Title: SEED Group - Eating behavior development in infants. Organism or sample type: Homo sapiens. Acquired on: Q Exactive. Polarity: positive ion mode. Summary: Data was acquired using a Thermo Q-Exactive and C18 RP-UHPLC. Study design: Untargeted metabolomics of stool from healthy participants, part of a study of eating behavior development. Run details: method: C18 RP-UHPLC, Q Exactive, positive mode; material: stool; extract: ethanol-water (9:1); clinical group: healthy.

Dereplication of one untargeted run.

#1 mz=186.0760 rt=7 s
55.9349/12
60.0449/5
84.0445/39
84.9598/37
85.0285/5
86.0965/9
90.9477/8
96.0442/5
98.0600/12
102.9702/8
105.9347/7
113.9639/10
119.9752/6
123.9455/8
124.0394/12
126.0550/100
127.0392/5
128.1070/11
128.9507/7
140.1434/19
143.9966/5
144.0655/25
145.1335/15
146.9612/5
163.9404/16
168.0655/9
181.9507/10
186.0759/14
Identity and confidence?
Composition C8H12NO4+; not identified further.
Possible structures for C8H13NO5 [M+H-H2O]+ (probability): CC(=O)NC1C2OCC(O2)C(O)C1O (17%) | something else (83%)

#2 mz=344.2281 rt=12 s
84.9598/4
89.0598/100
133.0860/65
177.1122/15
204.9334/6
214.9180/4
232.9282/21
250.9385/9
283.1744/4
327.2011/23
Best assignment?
[M+NH4]+ of C14H30O8: heptaethylene glycol, OCCOCCOCCOCCOCCOCCOCCO. Class: Organooxygen compounds.
Possible structures for C14H30O8 [M+NH4]+ (probability): heptaethylene glycol, OCCOCCOCCOCCOCCOCCOCCO (94%) | something else (6%)

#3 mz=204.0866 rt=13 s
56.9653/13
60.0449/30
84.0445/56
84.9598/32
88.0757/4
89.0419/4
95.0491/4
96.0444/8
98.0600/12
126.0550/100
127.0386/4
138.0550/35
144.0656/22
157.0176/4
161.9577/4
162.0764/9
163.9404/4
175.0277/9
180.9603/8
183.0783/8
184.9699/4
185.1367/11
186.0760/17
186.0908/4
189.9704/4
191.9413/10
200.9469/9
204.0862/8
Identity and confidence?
Fragment formulas: 186.0760 C8H12NO4+, 144.0656 C6H10NO3+, 138.0550 C7H8NO2+, 126.0550 C6H8NO2+, 84.0445 C4H6NO+, 60.0449 C2H6NO+. Composition C8H14NO5+; not identified further.
Possible structures for C8H15NO6 [M+H-H2O]+ (probability): N-acetylglucosamine, CC(=O)NC1C(O)OC(CO)C(O)C1O (14%) | something else (86%)

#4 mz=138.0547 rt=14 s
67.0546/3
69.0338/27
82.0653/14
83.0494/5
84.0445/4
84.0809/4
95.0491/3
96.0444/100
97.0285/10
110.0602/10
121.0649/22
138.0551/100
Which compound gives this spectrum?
Assigned ions: 110.0602 C6H8NO+, 96.0444 C5H6NO+, 82.0653 C5H8N+, 69.0338 C4H5O+. Composition C7H8NO2+; not identified further.

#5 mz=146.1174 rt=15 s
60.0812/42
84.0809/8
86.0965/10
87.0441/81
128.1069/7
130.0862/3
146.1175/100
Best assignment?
Peaks explained: 128.1069 C7H14NO+, 87.0441 C4H7O2+, 86.0965 C5H12N+, 84.0809 C5H10N+, 60.0812 C3H10N+. Composition C7H16NO2+; not identified further.

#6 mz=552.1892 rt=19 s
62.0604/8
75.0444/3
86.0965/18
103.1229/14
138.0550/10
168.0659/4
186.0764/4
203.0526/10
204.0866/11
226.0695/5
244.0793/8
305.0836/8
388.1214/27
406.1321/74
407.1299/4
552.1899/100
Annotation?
[M+Na]+ of C20H35NO15. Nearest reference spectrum Glycan H-Trisaccharide, CC(=O)NC1C(O)OC(CO)C(OC2OC(CO)C(O)C(O)C2OC2OC(C)C(O)C(O)C2O)C1O; the fit is partial, so an isomer is as likely. Ambiguous: Glycan Le-X Trisaccharide (CC(=O)NC1C(O)OC(CO)C(OC2OC(CO)C(O)C(O)C2O)C1OC1OC(C)C(O)C(O)C1O) fits too. Class: Organooxygen compounds.

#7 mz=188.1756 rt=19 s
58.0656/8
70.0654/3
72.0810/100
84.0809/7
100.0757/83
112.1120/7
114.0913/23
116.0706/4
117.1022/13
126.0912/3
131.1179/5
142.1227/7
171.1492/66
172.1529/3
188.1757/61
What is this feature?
Main product ions: 171.1492 C9H19N2O+, 117.1022 C5H13N2O+, 114.0913 C6H12NO+, 100.0757 C5H10NO+, 72.0810 C4H10N+, 58.0656 C3H8N+. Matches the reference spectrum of N1-Acetylspermidine. Formula C9H21N3O, ion [M+H]+, structure CC(=O)NCCCNCCCCN. (Organic acids and derivatives > Carboximidic acids and derivatives)

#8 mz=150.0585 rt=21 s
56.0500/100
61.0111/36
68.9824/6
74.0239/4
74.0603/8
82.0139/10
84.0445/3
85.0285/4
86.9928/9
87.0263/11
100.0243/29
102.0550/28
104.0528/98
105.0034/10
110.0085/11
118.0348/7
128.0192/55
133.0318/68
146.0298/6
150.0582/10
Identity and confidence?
[M+H]+ of C5H11NO2S. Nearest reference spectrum Methionine, CSCCC(N)C(=O)O; the fit is partial, so an isomer is as likely. Compound class: Organic acids and derivatives > Carboxylic acids and derivatives.

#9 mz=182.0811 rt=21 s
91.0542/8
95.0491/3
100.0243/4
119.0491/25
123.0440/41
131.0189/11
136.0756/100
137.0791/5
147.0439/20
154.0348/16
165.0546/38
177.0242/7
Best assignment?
Main product ions: 136.0756 C8H10NO+, 123.0440 C7H7O2+. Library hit: Tyrosine; C9H11NO3; [M+H]+; NC(Cc1ccc(O)cc1)C(=O)O. (Organic acids and derivatives > Carboxylic acids and derivatives)

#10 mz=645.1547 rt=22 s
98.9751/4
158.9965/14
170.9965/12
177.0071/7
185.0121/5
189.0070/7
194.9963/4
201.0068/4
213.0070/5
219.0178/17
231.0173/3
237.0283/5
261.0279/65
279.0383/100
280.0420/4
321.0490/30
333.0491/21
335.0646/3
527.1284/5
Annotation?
Unknown.

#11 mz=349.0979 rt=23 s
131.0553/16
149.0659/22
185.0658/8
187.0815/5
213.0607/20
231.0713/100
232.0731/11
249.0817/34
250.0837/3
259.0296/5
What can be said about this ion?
No confident match or formula.

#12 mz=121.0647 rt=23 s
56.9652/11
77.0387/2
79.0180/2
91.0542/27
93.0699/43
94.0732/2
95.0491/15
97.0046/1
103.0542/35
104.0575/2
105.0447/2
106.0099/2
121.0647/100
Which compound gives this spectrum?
Assigned ions: 103.0542 C8H7+, 95.0491 C6H7O+, 93.0699 C7H9+, 91.0542 C7H7+. Composition C8H9O+; not identified further.

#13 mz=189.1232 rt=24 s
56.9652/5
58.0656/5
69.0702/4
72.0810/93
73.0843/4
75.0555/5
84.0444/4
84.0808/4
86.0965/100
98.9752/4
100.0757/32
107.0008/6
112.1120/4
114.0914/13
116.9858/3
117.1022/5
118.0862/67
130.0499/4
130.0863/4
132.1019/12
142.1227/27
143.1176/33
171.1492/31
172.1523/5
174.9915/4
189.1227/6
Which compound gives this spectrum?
Fragments: 143.1176 C7H15N2O+, 118.0862 C5H12NO2+, 114.0914 C6H12NO+, 100.0757 C5H10NO+, 86.0965 C5H12N+, 72.0810 C4H10N+. C8H17N2O3+; most likely C8H16N2O3 as [M+H]+. No structure assigned. Class: Carboxylic acids and derivatives.
Possible structures for C8H16N2O3 [M+H]+ (probability): Gly-Ile, CCC(C)C(NC(=O)CN)C(=O)O (6%) | Ala-Val, CC(N)C(=O)NC(C(=O)O)C(C)C (4%) | something else (90%)

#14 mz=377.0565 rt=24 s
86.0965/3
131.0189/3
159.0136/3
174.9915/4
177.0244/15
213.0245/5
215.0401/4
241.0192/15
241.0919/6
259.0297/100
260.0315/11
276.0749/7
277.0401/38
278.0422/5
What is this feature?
Not annotated.

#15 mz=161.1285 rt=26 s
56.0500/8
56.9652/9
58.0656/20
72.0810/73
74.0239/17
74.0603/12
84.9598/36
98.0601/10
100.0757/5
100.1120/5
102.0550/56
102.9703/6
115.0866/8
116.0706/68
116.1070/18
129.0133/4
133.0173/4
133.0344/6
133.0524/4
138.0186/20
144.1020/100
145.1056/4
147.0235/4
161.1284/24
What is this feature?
Main product ions: 144.1020 C7H14NO2+, 116.0706 C5H10NO2+, 72.0810 C4H10N+. Composition C7H17N2O2+; not identified further.

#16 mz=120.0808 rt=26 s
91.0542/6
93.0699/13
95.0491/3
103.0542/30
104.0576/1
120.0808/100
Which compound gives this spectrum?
Composition C8H10N+; not identified further.

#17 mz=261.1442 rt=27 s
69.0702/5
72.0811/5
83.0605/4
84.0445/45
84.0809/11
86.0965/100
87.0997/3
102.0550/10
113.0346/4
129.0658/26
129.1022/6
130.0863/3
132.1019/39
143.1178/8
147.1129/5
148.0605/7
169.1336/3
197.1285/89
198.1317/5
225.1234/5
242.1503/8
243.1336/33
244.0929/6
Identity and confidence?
Fragment formulas: 197.1285 C10H17N2O2+, 132.1019 C6H14NO2+, 86.0965 C5H12N+, 84.0445 C4H6NO+. C11H21N2O5+; most likely C11H20N2O5 as [M+H]+. No structure assigned. Class: Carboxylic acids and derivatives.
Possible structures for C11H20N2O5 [M+H]+ (probability): glutamylisoleucine, CCC(C)C(NC(=O)C(N)CCC(=O)O)C(=O)O (43%) | Glu-Leu, CC(C)CC(NC(=O)C(N)CCC(=O)O)C(=O)O (3%) | gamma-Glu-Ile, CCC(C)C(NC(=O)CCC(N)C(=O)O)C(=O)O (3%) | something else (51%)

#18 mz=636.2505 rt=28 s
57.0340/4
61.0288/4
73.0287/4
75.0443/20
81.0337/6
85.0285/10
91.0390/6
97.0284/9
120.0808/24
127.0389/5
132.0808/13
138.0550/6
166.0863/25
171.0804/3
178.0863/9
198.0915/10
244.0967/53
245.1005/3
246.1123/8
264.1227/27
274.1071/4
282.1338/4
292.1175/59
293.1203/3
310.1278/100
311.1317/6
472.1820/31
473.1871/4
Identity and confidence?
C27H42NO16+; most likely C27H41NO16 as [M+H]+. No structure assigned. Class: Organooxygen compounds.

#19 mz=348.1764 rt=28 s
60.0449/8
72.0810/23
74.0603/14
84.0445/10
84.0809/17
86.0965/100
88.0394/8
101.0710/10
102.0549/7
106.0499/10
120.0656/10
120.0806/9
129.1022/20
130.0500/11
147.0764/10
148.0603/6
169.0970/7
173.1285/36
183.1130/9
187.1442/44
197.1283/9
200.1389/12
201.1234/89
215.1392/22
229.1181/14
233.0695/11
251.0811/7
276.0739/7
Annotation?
Peaks explained: 201.1234 C9H17N2O3+, 187.1442 C9H19N2O2+, 86.0965 C5H12N+. C14H26N3O7+; most likely C14H25N3O7 as [M+H]+. No structure assigned. Class: Polypeptides.

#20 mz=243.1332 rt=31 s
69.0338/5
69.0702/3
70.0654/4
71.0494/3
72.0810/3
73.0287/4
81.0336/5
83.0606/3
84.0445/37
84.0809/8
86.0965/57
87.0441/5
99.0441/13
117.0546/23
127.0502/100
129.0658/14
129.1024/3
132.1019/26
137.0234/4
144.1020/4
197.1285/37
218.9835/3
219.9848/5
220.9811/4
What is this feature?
Composition C11H19N2O4+; not identified further.

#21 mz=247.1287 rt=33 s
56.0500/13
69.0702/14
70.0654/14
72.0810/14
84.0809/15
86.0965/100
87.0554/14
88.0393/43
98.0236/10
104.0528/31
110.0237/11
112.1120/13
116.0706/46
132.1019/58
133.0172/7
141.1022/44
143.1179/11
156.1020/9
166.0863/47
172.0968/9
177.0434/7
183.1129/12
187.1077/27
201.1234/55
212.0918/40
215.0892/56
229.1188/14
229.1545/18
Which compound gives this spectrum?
Fragments: 132.1019 C6H14NO2+, 86.0965 C5H12N+. C10H19N2O5+; most likely C10H18N2O5 as [M+H]+. No structure assigned. Class: Carboxylic acids and derivatives.
Possible structures for C10H18N2O5 [M+H]+ (probability): Asp-Ile, CCC(C)C(NC(=O)C(N)CC(=O)O)C(=O)O (16%) | aspartylleucine, CC(C)CC(NC(=O)C(N)CC(=O)O)C(=O)O (10%) | something else (74%)

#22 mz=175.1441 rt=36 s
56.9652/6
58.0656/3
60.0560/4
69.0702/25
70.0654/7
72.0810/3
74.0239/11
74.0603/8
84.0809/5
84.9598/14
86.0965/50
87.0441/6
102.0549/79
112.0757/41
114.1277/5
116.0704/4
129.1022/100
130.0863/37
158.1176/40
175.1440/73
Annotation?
C8H19N2O2+; most likely C8H18N2O2 as [M+H]+. No structure assigned.
Possible structures for C8H18N2O2 [M+H]+ (probability): ethyl N-(5-aminopentyl)carbamate, CCOC(=O)NCCCCCN (13%) | CC(O)C(=O)NCCCCCN (in silico) (7%) | something else (80%)
